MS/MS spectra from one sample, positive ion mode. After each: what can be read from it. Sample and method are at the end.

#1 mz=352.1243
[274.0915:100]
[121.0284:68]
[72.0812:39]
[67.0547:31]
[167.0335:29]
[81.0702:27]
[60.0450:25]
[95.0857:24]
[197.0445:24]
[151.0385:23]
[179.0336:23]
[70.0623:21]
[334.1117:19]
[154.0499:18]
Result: Likely formula C13H21NO10 ([M+H]+, ion C13H22NO10+). Confidence 0.97. Retention 7.1 min.
Peaks: m/z 60.0450 C2H6NO+ | m/z 67.0547 C5H7+ | m/z 72.0812 C4H10N+ | m/z 81.0702 C6H9+ | m/z 95.0857 C7H11+ | m/z 121.0284 C7H5O2+ | m/z 151.0385 C8H7O3+ | m/z 154.0499 C7H8NO3+ | m/z 167.0335 C8H7O4+ | m/z 179.0336 C9H7O4+ | m/z 274.0915 C11H16NO7+ (C2H6O3 lost)
Structure candidates for C13H21NO10 [M+H]+, most likely first: N-Acetyl-9-O-acetylneuraminic acid, CC(=O)NC1C(O)CC(O)(C(=O)O)OC1C(O)C(O)COC(C)=O (0.12) | CC(=O)NC1C(OC(C)=O)CC(O)(C(=O)O)OC1C(O)C(O)CO (0.10) | 7-O-Acetyl-N-acetylneuraminic acid, CC(=O)NC1C(O)CC(O)(C(=O)O)OC1C(OC(C)=O)C(O)CO (0.04) | CC(=O)NC1C(O)CC(OC(C)=O)(C(=O)O)OC1C(O)C(O)CO (0.03) | other (0.71)

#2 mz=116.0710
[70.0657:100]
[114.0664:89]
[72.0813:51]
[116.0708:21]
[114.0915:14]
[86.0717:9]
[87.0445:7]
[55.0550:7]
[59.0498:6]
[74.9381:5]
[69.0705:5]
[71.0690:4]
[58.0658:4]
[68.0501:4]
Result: Likely formula C5H9NO2 ([M+H]+, ion C5H10NO2+). Class: Carboxylic acids and derivatives. Confidence 0.95. Retention 6.8 min.
Peaks: m/z 55.0550 C4H7+ (CH3NO2 lost) | m/z 59.0498 C3H7O+ (C2H3NO lost) | m/z 70.0657 C4H8N+ (CH2O2 lost) | m/z 72.0813 C4H10N+ (CO2 lost) | m/z 87.0445 C4H7O2+ (CH3N lost) | m/z 116.0708 precursor
Structure candidates for C5H9NO2 [M+H]+, most likely first: Proline, O=C(O)C1CCCN1 (0.48) | 2-imino-3-methylbutanoic acid, CC(C)C(=N)C(=O)O (0.04) | 2-(prop-1-enylamino)acetic acid, CC=CNCC(=O)O (0.03) | other (0.45)

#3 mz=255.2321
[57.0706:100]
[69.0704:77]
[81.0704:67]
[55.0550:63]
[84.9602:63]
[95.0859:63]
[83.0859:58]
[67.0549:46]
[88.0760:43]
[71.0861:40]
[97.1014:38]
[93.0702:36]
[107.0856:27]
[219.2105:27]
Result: Composition C16H31O2+; not identified further. Confidence 1.00. Retention 7.0 min.
Peaks: m/z 55.0550 C4H7+ | m/z 57.0706 C4H9+ | m/z 67.0549 C5H7+ | m/z 69.0704 C5H9+ | m/z 71.0861 C5H11+ | m/z 81.0704 C6H9+ | m/z 83.0859 C6H11+ | m/z 93.0702 C7H9+ | m/z 95.0859 C7H11+ | m/z 97.1014 C7H13+ | m/z 107.0856 C8H11+ | m/z 219.2105 C16H27+ (2 H2O lost)

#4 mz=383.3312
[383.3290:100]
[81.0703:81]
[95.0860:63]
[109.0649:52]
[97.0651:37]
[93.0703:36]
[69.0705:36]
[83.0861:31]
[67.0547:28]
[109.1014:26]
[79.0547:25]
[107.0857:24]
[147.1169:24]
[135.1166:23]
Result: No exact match. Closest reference: 4beta-hydroxy-cholesterol (LMST01010014), CC(C)CCCC(C)C1CCC2C3CC=C4C(O)C(O)CCC4(C)C3CCC12C ([M+H-H2O]+ 385.3465), shifted by -2.0157 (-H2). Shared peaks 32, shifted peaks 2. Ion formula C27H43O+. Treat the relationship as a lead only. Retention 7.2 min.
Peaks: m/z 67.0547 C5H7+ | m/z 69.0705 C5H9+ | m/z 79.0547 C6H7+ | m/z 81.0703 C6H9+ | m/z 83.0861 C6H11+ | m/z 93.0703 C7H9+ | m/z 95.0860 C7H11+ | m/z 97.0651 C6H9O+ | m/z 107.0857 C8H11+ | m/z 109.0649 C7H9O+ | m/z 109.1014 C8H13+ | m/z 135.1166 C10H15+ | m/z 147.1169 C11H15+ | m/z 383.3290 precursor

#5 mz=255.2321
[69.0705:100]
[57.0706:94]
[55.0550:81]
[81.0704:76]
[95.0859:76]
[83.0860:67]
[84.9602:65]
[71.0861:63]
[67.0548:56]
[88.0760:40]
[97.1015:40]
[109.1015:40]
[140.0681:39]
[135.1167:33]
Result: Composition C16H31O2+; not identified further. Class: Fatty Acyls. Confidence 1.00. Retention 7.4 min.
Peaks: m/z 55.0550 C4H7+ | m/z 57.0706 C4H9+ | m/z 67.0548 C5H7+ | m/z 69.0705 C5H9+ | m/z 71.0861 C5H11+ | m/z 81.0704 C6H9+ | m/z 83.0860 C6H11+ | m/z 95.0859 C7H11+ | m/z 97.1015 C7H13+ | m/z 109.1015 C8H13+ | m/z 135.1167 C10H15+

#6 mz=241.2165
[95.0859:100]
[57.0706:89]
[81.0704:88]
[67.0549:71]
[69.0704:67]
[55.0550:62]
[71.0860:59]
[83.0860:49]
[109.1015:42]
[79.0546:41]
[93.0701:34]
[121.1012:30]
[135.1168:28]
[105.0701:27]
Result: Likely formula C15H28O2 ([M+H]+, ion C15H29O2+). Confidence 0.95. Retention 7.1 min.
Peaks: m/z 55.0550 C4H7+ | m/z 57.0706 C4H9+ | m/z 67.0549 C5H7+ | m/z 69.0704 C5H9+ | m/z 71.0860 C5H11+ | m/z 79.0546 C6H7+ | m/z 81.0704 C6H9+ | m/z 83.0860 C6H11+ | m/z 93.0701 C7H9+ | m/z 95.0859 C7H11+ | m/z 105.0701 C8H9+ | m/z 109.1015 C8H13+ | m/z 121.1012 C9H13+

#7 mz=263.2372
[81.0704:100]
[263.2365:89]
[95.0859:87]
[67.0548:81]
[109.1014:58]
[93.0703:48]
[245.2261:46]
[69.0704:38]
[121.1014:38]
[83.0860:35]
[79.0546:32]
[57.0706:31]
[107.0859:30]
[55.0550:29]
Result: Composition C18H31O+; not identified further. Confidence 1.00. Retention 7.1 min.
Peaks: m/z 55.0550 C4H7+ | m/z 57.0706 C4H9+ | m/z 67.0548 C5H7+ | m/z 69.0704 C5H9+ | m/z 79.0546 C6H7+ | m/z 81.0704 C6H9+ | m/z 83.0860 C6H11+ | m/z 93.0703 C7H9+ | m/z 95.0859 C7H11+ | m/z 107.0859 C8H11+ | m/z 109.1014 C8H13+ | m/z 121.1014 C9H13+ | m/z 245.2261 C18H29+ (H2O lost) | m/z 263.2365 precursor

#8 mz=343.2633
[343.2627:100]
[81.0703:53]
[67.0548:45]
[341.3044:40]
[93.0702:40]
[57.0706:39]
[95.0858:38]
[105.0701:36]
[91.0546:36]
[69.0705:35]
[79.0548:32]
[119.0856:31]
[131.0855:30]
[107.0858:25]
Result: Composition C23H35O2+; not identified further. Confidence 1.00. Retention 7.4 min.
Peaks: m/z 57.0706 C4H9+ | m/z 67.0548 C5H7+ | m/z 69.0705 C5H9+ | m/z 79.0548 C6H7+ | m/z 81.0703 C6H9+ | m/z 91.0546 C7H7+ | m/z 93.0702 C7H9+ | m/z 95.0858 C7H11+ | m/z 105.0701 C8H9+ | m/z 107.0858 C8H11+ | m/z 119.0856 C9H11+ | m/z 131.0855 C10H11+ | m/z 343.2627 precursor

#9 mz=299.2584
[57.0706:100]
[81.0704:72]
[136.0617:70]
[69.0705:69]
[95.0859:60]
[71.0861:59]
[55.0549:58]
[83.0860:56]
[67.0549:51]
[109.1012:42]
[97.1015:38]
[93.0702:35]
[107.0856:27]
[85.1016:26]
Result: Composition C18H35O3+; not identified further. Confidence 1.00. Retention 6.9 min.
Peaks: m/z 55.0549 C4H7+ | m/z 57.0706 C4H9+ | m/z 67.0549 C5H7+ | m/z 69.0705 C5H9+ | m/z 71.0861 C5H11+ | m/z 81.0704 C6H9+ | m/z 83.0860 C6H11+ | m/z 85.1016 C6H13+ | m/z 93.0702 C7H9+ | m/z 95.0859 C7H11+ | m/z 97.1015 C7H13+ | m/z 107.0856 C8H11+ | m/z 109.1012 C8H13+

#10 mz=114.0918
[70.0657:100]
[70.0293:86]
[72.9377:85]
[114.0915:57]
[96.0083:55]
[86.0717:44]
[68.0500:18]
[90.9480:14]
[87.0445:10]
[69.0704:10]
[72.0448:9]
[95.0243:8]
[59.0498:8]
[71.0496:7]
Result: Composition C6H12NO+; not identified further. Possibly formed in the source. Confidence 0.92. Retention 7.3 min.
Peaks: m/z 59.0498 C3H7O+ (C3H5N lost) | m/z 68.0500 C4H6N+ (C2H6O lost) | m/z 69.0704 C5H9+ (CH3NO lost) | m/z 70.0293 C3H4NO+ (C3H8 lost) | m/z 70.0657 C4H8N+ (C2H4O lost) | m/z 71.0496 C4H7O+ (C2H5N lost) | m/z 72.0448 C3H6NO+ (C3H6 lost) | m/z 114.0915 precursor

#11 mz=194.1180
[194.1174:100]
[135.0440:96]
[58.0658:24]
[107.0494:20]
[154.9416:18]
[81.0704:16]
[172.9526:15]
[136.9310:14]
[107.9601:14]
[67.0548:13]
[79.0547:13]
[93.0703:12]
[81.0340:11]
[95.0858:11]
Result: Composition C11H16NO2+; not identified further. Confidence 0.99. Retention 7.3 min.
Peaks: m/z 58.0658 C3H8N+ | m/z 67.0548 C5H7+ | m/z 79.0547 C6H7+ | m/z 81.0340 C5H5O+ | m/z 81.0704 C6H9+ | m/z 93.0703 C7H9+ | m/z 95.0858 C7H11+ (C4H5NO2 lost) | m/z 107.0494 C7H7O+ (C4H9NO lost) | m/z 135.0440 C8H7O2+ (C3H9N lost) | m/z 194.1174 precursor
Structure candidates for C11H16NO2 [M]+, most likely first: (4-carboxyphenyl)methyl-trimethylazanium, C[N+](C)(C)Cc1ccc(C(=O)O)cc1 (0.20) | other (0.80)

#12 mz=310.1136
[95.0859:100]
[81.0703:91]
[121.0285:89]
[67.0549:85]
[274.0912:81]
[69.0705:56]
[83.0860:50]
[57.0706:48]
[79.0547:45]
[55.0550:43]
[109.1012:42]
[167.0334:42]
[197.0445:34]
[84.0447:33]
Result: Likely formula C11H19NO9 ([M+H]+, ion C11H20NO9+). Confidence 0.95. Retention 7.1 min.
Peaks: m/z 55.0550 C4H7+ | m/z 57.0706 C4H9+ | m/z 67.0549 C5H7+ | m/z 69.0705 C5H9+ | m/z 79.0547 C6H7+ | m/z 81.0703 C6H9+ | m/z 83.0860 C6H11+ | m/z 84.0447 C4H6NO+ | m/z 95.0859 C7H11+ | m/z 109.1012 C8H13+ | m/z 121.0285 C7H5O2+ | m/z 167.0334 C8H7O4+ | m/z 197.0445 C9H9O5+
Structure candidates for C11H19NO9 [M+H]+, most likely first: N-acetylneuraminate, CC(=O)NC1C(O)CC(O)(C(=O)O)OC1C(O)C(O)CO (0.30) | Aceneuramic acid, CC(=O)NC(C(O)CC(=O)C(=O)O)C(O)C(O)C(O)CO (0.11) | CC(=O)NC(C(O)C(O)CO)C1OC(O)(C(=O)O)CC1O (0.09) | CC(=O)NC1C(C(=O)O)OC(C(O)C(O)CO)C(O)C1O (0.04) | CC(=O)NC1C(O)CC(O)(C(=O)O)OC(C(O)CO)C1O (0.03) | other (0.43)

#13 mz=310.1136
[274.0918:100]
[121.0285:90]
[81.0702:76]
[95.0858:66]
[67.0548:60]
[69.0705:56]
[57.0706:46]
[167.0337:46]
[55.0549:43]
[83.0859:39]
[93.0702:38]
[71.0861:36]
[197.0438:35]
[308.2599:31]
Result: Likely formula C11H19NO9 ([M+H]+, ion C11H20NO9+). Confidence 0.96. Retention 7.4 min.
Peaks: m/z 55.0549 C4H7+ | m/z 57.0706 C4H9+ | m/z 67.0548 C5H7+ | m/z 69.0705 C5H9+ | m/z 71.0861 C5H11+ | m/z 81.0702 C6H9+ | m/z 83.0859 C6H11+ | m/z 93.0702 C7H9+ | m/z 95.0858 C7H11+ | m/z 121.0285 C7H5O2+ | m/z 167.0337 C8H7O4+ | m/z 274.0918 C11H16NO7+ (2 H2O lost)
Structure candidates for C11H19NO9 [M+H]+, most likely first: N-acetylneuraminate, CC(=O)NC1C(O)CC(O)(C(=O)O)OC1C(O)C(O)CO (0.30) | Aceneuramic acid, CC(=O)NC(C(O)CC(=O)C(=O)O)C(O)C(O)C(O)CO (0.11) | CC(=O)NC(C(O)C(O)CO)C1OC(O)(C(=O)O)CC1O (0.09) | CC(=O)NC1C(C(=O)O)OC(C(O)C(O)CO)C(O)C1O (0.04) | CC(=O)NC1C(O)CC(O)(C(=O)O)OC(C(O)CO)C1O (0.03) | other (0.43)

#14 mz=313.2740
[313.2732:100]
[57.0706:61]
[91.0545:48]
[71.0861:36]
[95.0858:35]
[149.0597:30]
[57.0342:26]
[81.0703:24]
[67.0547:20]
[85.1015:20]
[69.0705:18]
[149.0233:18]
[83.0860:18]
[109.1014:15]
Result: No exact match. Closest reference: MG 12:0 ([M+H-H2O]+ 257.2111), shifted by +56.0626 (+C4H8). 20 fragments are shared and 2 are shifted. That gives C19H37O3+. Treat the relationship as a lead only. Retention 7.0 min.
Peaks: m/z 57.0342 C3H5O+ | m/z 57.0706 C4H9+ | m/z 67.0547 C5H7+ | m/z 69.0705 C5H9+ | m/z 71.0861 C5H11+ | m/z 81.0703 C6H9+ | m/z 83.0860 C6H11+ | m/z 85.1015 C6H13+ | m/z 91.0545 C7H7+ | m/z 95.0858 C7H11+ | m/z 109.1014 C8H13+ | m/z 313.2732 precursor

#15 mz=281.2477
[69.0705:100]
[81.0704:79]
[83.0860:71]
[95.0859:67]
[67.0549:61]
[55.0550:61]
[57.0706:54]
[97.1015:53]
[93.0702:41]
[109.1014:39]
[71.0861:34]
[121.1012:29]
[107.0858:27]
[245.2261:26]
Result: Composition C18H33O2+; not identified further. Confidence 1.00. Retention 7.5 min.
Peaks: m/z 55.0550 C4H7+ | m/z 57.0706 C4H9+ | m/z 67.0549 C5H7+ | m/z 69.0705 C5H9+ | m/z 71.0861 C5H11+ | m/z 81.0704 C6H9+ | m/z 83.0860 C6H11+ | m/z 93.0702 C7H9+ | m/z 95.0859 C7H11+ | m/z 97.1015 C7H13+ | m/z 107.0858 C8H11+ | m/z 109.1014 C8H13+ | m/z 121.1012 C9H13+ | m/z 245.2261 C18H29+ (2 H2O lost)

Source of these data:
Organism: Mus musculus
Instrument: Q Exactive Plus
Study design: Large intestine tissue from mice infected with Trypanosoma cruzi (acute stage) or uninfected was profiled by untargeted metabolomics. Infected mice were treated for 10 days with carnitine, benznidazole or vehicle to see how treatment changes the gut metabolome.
Sample metadata: intestine segment position: A; time: 10 days of treatment; treatment: vehicle; health: acute Chagas disease (T. cruzi infected); material: large intestine tissue
Title: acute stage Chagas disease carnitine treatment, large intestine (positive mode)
